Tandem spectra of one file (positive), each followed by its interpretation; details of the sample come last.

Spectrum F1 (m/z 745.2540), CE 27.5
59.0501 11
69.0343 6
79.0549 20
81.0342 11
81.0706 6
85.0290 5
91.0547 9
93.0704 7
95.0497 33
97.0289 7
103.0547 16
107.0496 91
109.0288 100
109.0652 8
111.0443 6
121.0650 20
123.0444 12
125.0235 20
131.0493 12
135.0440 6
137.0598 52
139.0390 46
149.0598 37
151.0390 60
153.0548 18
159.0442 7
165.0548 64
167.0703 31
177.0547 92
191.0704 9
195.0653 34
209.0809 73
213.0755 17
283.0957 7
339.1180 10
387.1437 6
The ion is C33H45O19+. (p = 0.94).
Peaks: 59.0501: C3H7O+; 69.0343: C4H5O+; 79.0549: C6H7+; 81.0342: C5H5O+; 81.0706: C6H9+; 85.0290: C4H5O2+; 91.0547: C7H7+; 93.0704: C7H9+; 95.0497: C6H7O+; 97.0289: C5H5O2+; 103.0547: C8H7+; 107.0496: C7H7O+; 109.0288: C6H5O2+; 109.0652: C7H9O+; 111.0443: C6H7O2+; 121.0650: C8H9O+; 123.0444: C7H7O2+; 125.0235: C6H5O3+; 131.0493: C9H7O+; 135.0440: C8H7O2+; 137.0598: C8H9O2+; 139.0390: C7H7O3+; 149.0598: C9H9O2+; 151.0390: C8H7O3+; 153.0548: C8H9O3+; 159.0442: C10H7O2+; 165.0548: C9H9O3+; 167.0703: C9H11O3+; 177.0547: C10H9O3+; 191.0704: C11H11O3+; 195.0653: C10H11O4+; 209.0809: C11H13O4+; 213.0755: C10H13O5+; 339.1180: C27H15+; 387.1437: C21H23O7+

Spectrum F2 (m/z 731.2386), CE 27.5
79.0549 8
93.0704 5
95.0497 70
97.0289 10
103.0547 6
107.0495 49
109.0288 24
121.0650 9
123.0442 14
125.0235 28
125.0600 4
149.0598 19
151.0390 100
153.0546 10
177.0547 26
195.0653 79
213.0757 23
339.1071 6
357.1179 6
Best ion formula, uncertain: C32H43O19+. (p = 0.87).
Peaks: 79.0549: C6H7+; 93.0704: C7H9+; 95.0497: C6H7O+; 97.0289: C5H5O2+; 103.0547: C8H7+; 107.0495: C7H7O+; 109.0288: C6H5O2+; 121.0650: C8H9O+; 123.0442: C7H7O2+; 125.0235: C6H5O3+; 125.0600: C7H9O2+; 149.0598: C9H9O2+; 151.0390: C8H7O3+; 153.0546: C8H9O3+; 177.0547: C10H9O3+; 195.0653: C10H11O4+; 213.0757: C10H13O5+; 339.1071: C16H19O8+; 357.1179: C16H21O9+

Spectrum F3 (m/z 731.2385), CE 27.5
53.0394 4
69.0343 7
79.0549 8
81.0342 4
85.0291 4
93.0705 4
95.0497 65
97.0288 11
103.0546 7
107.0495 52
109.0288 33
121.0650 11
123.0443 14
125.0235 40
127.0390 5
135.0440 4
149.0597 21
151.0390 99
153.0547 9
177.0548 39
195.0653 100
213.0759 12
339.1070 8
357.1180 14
Best ion formula, uncertain: C32H43O19+. (p = 0.87).
Peaks: 53.0394: C4H5+; 69.0343: C4H5O+; 79.0549: C6H7+; 81.0342: C5H5O+; 85.0291: C4H5O2+; 93.0705: C7H9+; 95.0497: C6H7O+; 97.0288: C5H5O2+; 103.0546: C8H7+; 107.0495: C7H7O+; 109.0288: C6H5O2+; 121.0650: C8H9O+; 123.0443: C7H7O2+; 125.0235: C6H5O3+; 127.0390: C6H7O3+; 135.0440: C8H7O2+; 149.0597: C9H9O2+; 151.0390: C8H7O3+; 153.0547: C8H9O3+; 177.0548: C10H9O3+; 195.0653: C10H11O4+; 213.0759: C10H13O5+; 357.1180: C16H21O9+

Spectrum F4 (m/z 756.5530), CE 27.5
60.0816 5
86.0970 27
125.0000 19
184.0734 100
Level 3: PC 34:3 | C42H78NO8P | [M+H]+. Only the total of carbons and double bonds is known.
Peaks: 60.0816: C3H10N+; 86.0970: C5H12N+; 125.0000: C2H6O4P+; 184.0734: C5H15NO4P+

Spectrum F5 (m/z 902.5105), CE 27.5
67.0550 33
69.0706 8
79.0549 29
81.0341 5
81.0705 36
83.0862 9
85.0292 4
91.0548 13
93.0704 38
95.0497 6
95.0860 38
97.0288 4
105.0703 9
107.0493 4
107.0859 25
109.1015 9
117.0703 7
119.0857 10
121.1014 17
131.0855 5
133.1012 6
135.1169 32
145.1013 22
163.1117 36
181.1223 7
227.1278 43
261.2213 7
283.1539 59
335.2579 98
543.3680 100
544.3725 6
Ion C45H76NO17+, likely [M+NH4]+ of C45H72O17; structure open. (p = 0.94).
Peaks: 67.0550: C5H7+; 69.0706: C5H9+; 79.0549: C6H7+; 81.0341: C5H5O+; 81.0705: C6H9+; 83.0862: C6H11+; 85.0292: C4H5O2+; 91.0548: C7H7+; 93.0704: C7H9+; 95.0497: C6H7O+; 95.0860: C7H11+; 97.0288: C5H5O2+; 105.0703: C8H9+; 107.0493: C7H7O+; 107.0859: C8H11+; 109.1015: C8H13+; 117.0703: C9H9+; 119.0857: C9H11+; 121.1014: C9H13+; 131.0855: C10H11+; 133.1012: C10H13+; 135.1169: C10H15+; 145.1013: C11H13+; 163.1117: C11H15O+; 181.1223: C11H17O2+; 227.1278: C12H19O4+; 261.2213: C18H29O+; 283.1539: C15H23O5+; 335.2579: C21H35O3+; 543.3680: C33H51O6+

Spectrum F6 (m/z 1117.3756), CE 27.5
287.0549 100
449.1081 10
No annotation.

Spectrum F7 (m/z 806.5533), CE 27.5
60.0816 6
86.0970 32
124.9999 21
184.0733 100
The ion is C42H81NO11P+. Class: Glycerophospholipids. (p = 0.96).
Peaks: 60.0816: C3H10N+; 86.0970: C5H12N+; 124.9999: C2H6O4P+; 184.0733: C5H15NO4P+

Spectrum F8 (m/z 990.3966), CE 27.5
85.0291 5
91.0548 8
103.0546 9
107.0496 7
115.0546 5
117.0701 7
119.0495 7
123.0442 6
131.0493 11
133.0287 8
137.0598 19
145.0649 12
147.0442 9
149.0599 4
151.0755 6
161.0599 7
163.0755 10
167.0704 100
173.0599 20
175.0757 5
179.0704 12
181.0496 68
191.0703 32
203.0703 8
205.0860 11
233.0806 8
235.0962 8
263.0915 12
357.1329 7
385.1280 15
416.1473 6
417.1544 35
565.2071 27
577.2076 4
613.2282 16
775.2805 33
Ion C48H64NO21+, likely [M+NH4]+ of C48H60O21; structure open. Class: Lignan glycosides. (p = 0.98).
Peaks: 85.0291: C4H5O2+; 91.0548: C7H7+; 103.0546: C8H7+; 107.0496: C7H7O+; 115.0546: C9H7+; 117.0701: C9H9+; 119.0495: C8H7O+; 123.0442: C7H7O2+; 131.0493: C9H7O+; 133.0287: C8H5O2+; 137.0598: C8H9O2+; 145.0649: C10H9O+; 147.0442: C9H7O2+; 149.0599: C9H9O2+; 151.0755: C9H11O2+; 161.0599: C10H9O2+; 163.0755: C10H11O2+; 167.0704: C9H11O3+; 173.0599: C11H9O2+; 175.0757: C11H11O2+; 179.0704: C10H11O3+; 181.0496: C9H9O4+; 191.0703: C11H11O3+; 203.0703: C12H11O3+; 205.0860: C12H13O3+; 233.0806: C13H13O4+; 235.0962: C13H15O4+; 263.0915: C14H15O5+; 357.1329: C20H21O6+; 385.1280: C21H21O7+; 417.1544: C22H25O8+; 565.2071: C31H33O10+; 577.2076: C32H33O10+; 613.2282: C32H37O12+; 775.2805: C38H47O17+

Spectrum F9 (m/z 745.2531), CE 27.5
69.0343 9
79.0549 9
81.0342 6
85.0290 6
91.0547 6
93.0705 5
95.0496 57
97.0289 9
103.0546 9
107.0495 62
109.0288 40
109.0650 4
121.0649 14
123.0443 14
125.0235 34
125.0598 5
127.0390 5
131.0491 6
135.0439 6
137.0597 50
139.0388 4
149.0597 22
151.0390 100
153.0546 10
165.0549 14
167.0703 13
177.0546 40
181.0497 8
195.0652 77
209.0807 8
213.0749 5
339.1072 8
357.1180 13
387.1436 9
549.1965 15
Ion C33H45O19+, likely [M+H]+ of C33H44O19; structure open. (p = 0.94).
Candidates for C33H44O19 [M+H]+, with the chance of each: C=CC1C(OC2OC(CO)C(O)C(O)C2O)OC=C2C(=O)OC(OCC3OC(OC4OC=C(C(=O)OC)C5CC(=O)C(C)C45)C(O)C(O)C3O)CC21 (in silico), p=0.07; C=CC1C(OC2OC(COC3CC4C(=COC(OC5OC(CO)C(O)C(O)C5O)C4C=C)C(=O)O3)C(O)C(O)C2O)OC=C(C(=O)OC)C1CC=O (in silico), p=0.03; none of these, p=0.90
Peaks: 69.0343: C4H5O+; 79.0549: C6H7+; 81.0342: C5H5O+; 85.0290: C4H5O2+; 91.0547: C7H7+; 93.0705: C7H9+; 95.0496: C6H7O+; 97.0289: C5H5O2+; 103.0546: C8H7+; 107.0495: C7H7O+; 109.0288: C6H5O2+; 109.0650: C7H9O+; 121.0649: C8H9O+; 123.0443: C7H7O2+; 125.0235: C6H5O3+; 125.0598: C7H9O2+; 127.0390: C6H7O3+; 131.0491: C9H7O+; 135.0439: C8H7O2+; 137.0597: C8H9O2+; 139.0388: C7H7O3+; 149.0597: C9H9O2+; 151.0390: C8H7O3+; 153.0546: C8H9O3+; 165.0549: C9H9O3+; 167.0703: C9H11O3+; 177.0546: C10H9O3+; 181.0497: C9H9O4+; 195.0652: C10H11O4+; 209.0807: C11H13O4+; 339.1072: C16H19O8+; 357.1180: C16H21O9+; 387.1436: C21H23O7+; 549.1965: C27H33O12+

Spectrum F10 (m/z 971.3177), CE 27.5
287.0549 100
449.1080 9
Unknown.

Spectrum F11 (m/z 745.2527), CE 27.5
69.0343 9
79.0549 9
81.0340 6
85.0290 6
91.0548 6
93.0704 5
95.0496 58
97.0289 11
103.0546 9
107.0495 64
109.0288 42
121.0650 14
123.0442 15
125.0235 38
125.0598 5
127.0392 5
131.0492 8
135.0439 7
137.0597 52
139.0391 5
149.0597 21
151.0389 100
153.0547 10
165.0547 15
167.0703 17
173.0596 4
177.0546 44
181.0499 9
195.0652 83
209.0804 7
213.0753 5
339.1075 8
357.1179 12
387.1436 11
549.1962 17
Ion C33H45O19+, likely [M+H]+ of C33H44O19; structure open. (p = 0.94).
Candidates for C33H44O19 [M+H]+, with the chance of each: C=CC1C(OC2OC(CO)C(O)C(O)C2O)OC=C2C(=O)OC(OCC3OC(OC4OC=C(C(=O)OC)C5CC(=O)C(C)C45)C(O)C(O)C3O)CC21 (in silico), p=0.07; C=CC1C(OC2OC(COC3CC4C(=COC(OC5OC(CO)C(O)C(O)C5O)C4C=C)C(=O)O3)C(O)C(O)C2O)OC=C(C(=O)OC)C1CC=O (in silico), p=0.03; none of these, p=0.90
Peaks: 69.0343: C4H5O+; 79.0549: C6H7+; 81.0340: C5H5O+; 85.0290: C4H5O2+; 91.0548: C7H7+; 93.0704: C7H9+; 95.0496: C6H7O+; 97.0289: C5H5O2+; 103.0546: C8H7+; 107.0495: C7H7O+; 109.0288: C6H5O2+; 121.0650: C8H9O+; 123.0442: C7H7O2+; 125.0235: C6H5O3+; 125.0598: C7H9O2+; 127.0392: C6H7O3+; 131.0492: C9H7O+; 135.0439: C8H7O2+; 137.0597: C8H9O2+; 139.0391: C7H7O3+; 149.0597: C9H9O2+; 151.0389: C8H7O3+; 153.0547: C8H9O3+; 165.0547: C9H9O3+; 167.0703: C9H11O3+; 173.0596: C11H9O2+; 177.0546: C10H9O3+; 181.0499: C9H9O4+; 195.0652: C10H11O4+; 209.0804: C11H13O4+; 213.0753: C10H13O5+; 339.1075: C16H19O8+; 357.1179: C16H21O9+; 387.1436: C21H23O7+; 549.1962: C27H33O12+

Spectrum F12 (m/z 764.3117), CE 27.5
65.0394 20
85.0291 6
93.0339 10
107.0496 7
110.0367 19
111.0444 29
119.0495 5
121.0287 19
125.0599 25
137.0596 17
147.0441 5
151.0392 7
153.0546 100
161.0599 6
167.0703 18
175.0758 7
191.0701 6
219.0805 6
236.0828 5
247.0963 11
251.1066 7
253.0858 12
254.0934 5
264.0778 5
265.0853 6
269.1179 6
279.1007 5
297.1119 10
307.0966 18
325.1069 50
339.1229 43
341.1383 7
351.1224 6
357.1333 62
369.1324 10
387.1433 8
Ion C37H50NO16+, likely [M+NH4]+ of C37H46O16; structure open. (p = 0.95).
Peaks: 65.0394: C5H5+; 85.0291: C4H5O2+; 93.0339: C6H5O+; 107.0496: C7H7O+; 110.0367: C6H6O2+•; 111.0444: C6H7O2+; 119.0495: C8H7O+; 121.0287: C7H5O2+; 125.0599: C7H9O2+; 137.0596: C8H9O2+; 147.0441: C9H7O2+; 151.0392: C8H7O3+; 153.0546: C8H9O3+; 161.0599: C10H9O2+; 167.0703: C9H11O3+; 175.0758: C11H11O2+; 191.0701: C11H11O3+; 219.0805: C16H11O+; 247.0963: C14H15O4+; 251.1066: C17H15O2+; 253.0858: C16H13O3+; 269.1179: C17H17O3+; 297.1119: C18H17O4+; 307.0966: C19H15O4+; 325.1069: C19H17O5+; 339.1229: C20H19O5+; 341.1383: C20H21O5+; 351.1224: C21H19O5+; 357.1333: C20H21O6+

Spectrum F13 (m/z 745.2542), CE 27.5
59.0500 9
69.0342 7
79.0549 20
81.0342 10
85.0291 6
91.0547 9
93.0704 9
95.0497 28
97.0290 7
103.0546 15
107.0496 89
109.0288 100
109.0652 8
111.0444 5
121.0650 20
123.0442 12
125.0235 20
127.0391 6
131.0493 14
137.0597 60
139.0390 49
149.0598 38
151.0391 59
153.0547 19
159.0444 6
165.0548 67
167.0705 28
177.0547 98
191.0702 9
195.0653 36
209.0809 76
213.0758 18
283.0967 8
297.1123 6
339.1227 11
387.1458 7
The ion is C33H45O19+. (p = 0.94).
Peaks: 59.0500: C3H7O+; 69.0342: C4H5O+; 79.0549: C6H7+; 81.0342: C5H5O+; 85.0291: C4H5O2+; 91.0547: C7H7+; 93.0704: C7H9+; 95.0497: C6H7O+; 97.0290: C5H5O2+; 103.0546: C8H7+; 107.0496: C7H7O+; 109.0288: C6H5O2+; 109.0652: C7H9O+; 111.0444: C6H7O2+; 121.0650: C8H9O+; 123.0442: C7H7O2+; 125.0235: C6H5O3+; 127.0391: C6H7O3+; 131.0493: C9H7O+; 137.0597: C8H9O2+; 139.0390: C7H7O3+; 149.0598: C9H9O2+; 151.0391: C8H7O3+; 153.0547: C8H9O3+; 159.0444: C10H7O2+; 165.0548: C9H9O3+; 167.0705: C9H11O3+; 177.0547: C10H9O3+; 191.0702: C11H11O3+; 195.0653: C10H11O4+; 209.0809: C11H13O4+; 213.0758: C10H13O5+; 283.0967: C17H15O4+; 297.1123: C18H17O4+; 339.1227: C20H19O5+; 387.1458: C21H23O7+

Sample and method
Study organism: Lonicera japonica
Mass spectrometer: Q Exactive
Study: Reference metabolome of Lonicera japonica, several tissues, redundant spectra removed
